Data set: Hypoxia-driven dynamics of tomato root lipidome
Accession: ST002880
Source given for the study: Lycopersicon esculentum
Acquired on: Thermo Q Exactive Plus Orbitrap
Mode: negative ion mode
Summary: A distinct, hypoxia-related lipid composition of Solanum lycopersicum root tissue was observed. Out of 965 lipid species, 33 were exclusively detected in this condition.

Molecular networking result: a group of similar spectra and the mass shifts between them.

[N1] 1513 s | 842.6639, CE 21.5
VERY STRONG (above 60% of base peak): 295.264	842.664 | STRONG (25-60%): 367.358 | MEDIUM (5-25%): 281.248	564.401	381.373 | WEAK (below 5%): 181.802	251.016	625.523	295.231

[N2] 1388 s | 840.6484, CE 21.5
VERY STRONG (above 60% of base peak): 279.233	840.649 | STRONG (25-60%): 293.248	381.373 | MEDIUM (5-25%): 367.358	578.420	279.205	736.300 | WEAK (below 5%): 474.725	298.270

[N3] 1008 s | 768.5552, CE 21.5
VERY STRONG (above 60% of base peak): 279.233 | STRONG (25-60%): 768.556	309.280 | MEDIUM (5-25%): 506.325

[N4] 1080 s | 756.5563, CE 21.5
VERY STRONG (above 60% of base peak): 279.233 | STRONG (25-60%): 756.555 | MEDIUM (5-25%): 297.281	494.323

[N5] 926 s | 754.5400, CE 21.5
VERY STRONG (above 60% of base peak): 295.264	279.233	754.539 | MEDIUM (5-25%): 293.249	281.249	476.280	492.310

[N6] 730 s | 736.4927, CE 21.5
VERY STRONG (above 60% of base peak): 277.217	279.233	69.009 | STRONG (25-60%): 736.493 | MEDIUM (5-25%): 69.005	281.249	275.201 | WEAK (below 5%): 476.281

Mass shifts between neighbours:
N3 vs N5: delta m/z 14.015, +CH2
N4 vs N5: delta m/z 2.016, +H2
N1 vs N5: delta m/z 88.124, +C6H16
N2 vs N5: delta m/z 86.108, +C6H14
N5 vs N6: delta m/z 18.047, +CH6

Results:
N5: C42H77NO8P-; most likely C42H78NO8P as [M-H]-. No structure assigned. Likely class: Glycerophospholipids.
N3: C43H79NO8P-; most likely C43H80NO8P as [M-H]-. No structure assigned. Likely class: Glycerophospholipids.
N4: The ion is C42H79NO8P-. Likely class: Glycerophospholipids.
N1: C48H93NO8P-; most likely C48H94NO8P as [M-H]-. No structure assigned. Likely class: Glycerophospholipids.
N2: C48H91NO8P-; most likely C48H92NO8P as [M-H]-. No structure assigned. Likely class: Glycerophospholipids.
N6: C41H71NO8P-; most likely C41H72NO8P as [M-H]-. No structure assigned. Likely class: Glycerophospholipids.
